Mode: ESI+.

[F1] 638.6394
284.295 6 C18H38NO+
339.292 7
354.374 4 C23H48NO+
509.187 3
602.622 3 C41H80NO+ (loss of 2 H2O)
603.531 16
620.633 59 C41H82NO2+ (loss of H2O)
621.313 12
621.580 3
638.644 100 precursor
-> C41H84NO3+; most likely C41H83NO3 as [M+H]+. No structure assigned. Class: Sphingolipids. tR 9.0 min.

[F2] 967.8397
59.063 5
882.759 11 C56H100NO6+ (loss of C5H11N)
885.747 1
907.765 1
950.717 1
950.835 1
950.913 1
967.837 100 precursor
-> The ion is C61H111N2O6+. Another ion of the same compound would help confirm this. tR 10.6 min.

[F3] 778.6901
221.048 7
473.330 7
507.442 19 C32H59O4+
519.439 6 C33H59O4+
521.452 13
533.458 7 C34H61O4+
535.471 10 C34H63O4+
743.621 33
761.636 7
778.680 100
-> Formula only (level 4): ion C48H92NO6+; adduct uncertain. tR 9.8 min.

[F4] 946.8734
561.489 2 C36H65O4+
575.503 7 C37H67O4+
603.532 5 C39H71O4+
645.574 2 C41H75NO4+•
647.601 13 C42H79O4+
649.611 10 C42H81O4+
661.604 3 C42H79NO4+•
673.610 10 C44H81O4+
675.631 14 C44H83O4+
946.878 100 precursor
-> The ion is C60H116NO6+. Class: Glycerolipids. tR 11.3 min.

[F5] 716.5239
184.073 18 C5H15NO4P+
575.503 100 C37H67O4+
-> The ion is C39H75NO8P+. Class: Glycerophospholipids. tR 6.5 min.

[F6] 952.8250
603.537 5 C39H71O4+
605.551 6 C39H73O4+
625.519 2 C41H69O4+
631.565 9 C41H75O4+
651.536 8 C43H71O4+
653.550 11 C43H73O4+
655.568 2 C43H75O4+
679.566 2 C45H75O4+
935.807 10 C61H107O6+ (loss of NH3)
952.834 100 precursor
-> C61H110NO6+; most likely C61H106O6 as [M+NH4]+. No structure assigned. Class: Glycerolipids. tR 10.7 min.

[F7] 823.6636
640.599 13
764.591 25 C43H84NNaO6P+ (loss of C3H9N)
821.020 1
823.666 100 precursor
-> Lipid SM 41:1;O2 (C46H93N2O6P, [M+Na]+); chains and positions are not fixed. tR 8.2 min.

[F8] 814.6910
184.074 2 C9H12O4+•
517.425 17 C33H57O4+
519.438 15
543.438 4 C35H59O4+
545.459 2 C35H61O4+
571.471 4 C37H63O4+
597.488 10 C39H65O4+
599.501 9 C39H67O4+
797.660 12
814.690 100 precursor
-> The ion is C51H92NO6+. Class: Glycerolipids. tR 9.5 min.

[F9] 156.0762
54.036 2
56.054 10
68.052 3
81.046 8 C4H5N2+ (*Cc1cnc[nH]1)
82.053 11
83.062 34 C4H7N2+ (*Cc1cnc[nH]1)
93.045 16 C5H5N2+ (loss of CH5NO2)
95.060 6 C5H7N2+ (loss of CH3NO2)
110.072 100 C5H8N3+ histidine immonium
156.077 66 precursor
-> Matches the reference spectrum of histidine. Formula C6H9N3O2, ion [M+H]+, structure NC(Cc1cnc[nH]1)C(=O)O. Class: Organic acids and derivatives / Carboxylic acids and derivatives. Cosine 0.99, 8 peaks. tR 18.0 min.

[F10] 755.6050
125.000 1
184.073 30 C5H15NO4P+
550.496 1
572.477 2
696.468 6
737.601 1
755.603 100 precursor
-> Level 3: SM 38:3;O2 | C43H83N2O6P | [M+H]+. tR 6.3 min.

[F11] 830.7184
533.459 10 C34H61O4+
535.470 9 C34H63O4+
559.475 6 C36H63O4+
571.469 4 C37H63O4+
573.487 11 C37H65O4+
575.505 4 C37H67O4+
601.513 4
813.699 5 C52H93O6+ (loss of NH3)
823.670 8
830.720 100 precursor
-> The ion is C52H96NO6+. Class: Glycerolipids. tR 9.9 min.

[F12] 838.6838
493.423 4 C31H57O4+
541.426 6 C35H57O4+
565.485 3 C35H65O5+
597.486 3 C39H65O4+
599.503 19 C39H67O4+
601.513 4
761.506 7
773.542 7
821.662 7 C53H89O6+ (loss of NH3)
838.688 100 precursor
-> Tentative composition C53H92NO6+. tR 9.5 min.

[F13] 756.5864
59.061 2
184.069 4
322.349 3 C22H44N+
335.322 2
337.273 23 C21H37O3+
420.323 13 C22H47NO4P+
460.282 2 C23H43NO6P+
615.568 7
738.582 2 C43H81NO6P+ (loss of H2O)
756.585 100 precursor
-> The ion is C43H83NO7P+. Class: Glycerophospholipids. tR 8.0 min.

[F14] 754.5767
307.301 3 C21H39O+
335.255 4
363.289 37 C23H39O3+
392.292 21 C20H43NO4P+
466.341 1
486.296 5 C25H45NO6P+
613.544 10
613.568 13 C38H78O3P+
695.457 3
754.574 100 precursor
-> The ion is C43H81NO7P+. Class: Glycerophospholipids. tR 7.7 min.

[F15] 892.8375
577.523 4 C37H69O4+
591.535 20 C38H71O4+
593.548 19 C38H73O4+
605.551 18 C39H73O4+
607.564 3 C39H75O4+
619.565 9 C40H75O4+
621.582 5 C40H77O4+
827.661 6
857.711 7
892.833 100 precursor
-> C56H110NO6+; most likely C56H106O6 as [M+NH4]+. No structure assigned. Class: Glycerolipids. tR 11.0 min.

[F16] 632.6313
252.267 2 C17H34N+
264.268 21 C18H34N+
266.278 4
278.284 10 C19H36N+
282.279 4 C18H36NO+
469.360 2
602.628 3 C41H80NO+ (loss of CH2O)
614.629 15 C42H80NO+ (loss of H2O)
630.609 3
632.635 100 precursor
-> The ion is C42H82NO2+. Class: Sphingolipids. tR 8.9 min.

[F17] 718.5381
184.074 17 C5H15NO4P+
239.238 2
575.662 1
577.519 100 C37H69O4+
579.543 1
-> The ion is C39H77NO8P+. Class: Glycerophospholipids. tR 7.0 min.

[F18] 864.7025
519.441 7 C33H59O4+
543.434 4
565.482 16 C35H65O5+
567.444 3 C37H59O4+
577.519 17 C37H69O4+
591.497 13 C37H67O5+
597.490 4 C39H65O4+
847.675 3
847.719 3
864.714 100 precursor
-> Tentative composition C55H94NO6+. tR 9.6 min.

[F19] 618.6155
250.253 10 C17H32N+
252.268 3 C17H34N+
264.268 33 C18H34N+
268.263 2 C17H34NO+
282.281 4 C18H36NO+
354.381 1
588.616 3
600.606 8 C41H78NO+ (loss of H2O)
601.381 1
618.618 100 precursor
-> The ion is C41H80NO2+. Class: Sphingolipids. tR 8.8 min.

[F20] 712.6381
411.345 30 C25H47O4+
439.376 46 C27H51O4+
467.408 27 C29H55O4+
495.442 33 C31H59O4+
537.489 7 C34H65O4+
551.497 7
579.533 9 C37H71O4+
607.554 9
677.643 15
712.638 100 precursor
-> Precursor ion composition C43H86NO6+; no structure assigned. tR 9.6 min.

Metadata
Organism or sample type: Homo sapiens
Material: serum
Method: positive mode
Time: 3 months
Treatment: aromatase inhibitor therapy
Clinical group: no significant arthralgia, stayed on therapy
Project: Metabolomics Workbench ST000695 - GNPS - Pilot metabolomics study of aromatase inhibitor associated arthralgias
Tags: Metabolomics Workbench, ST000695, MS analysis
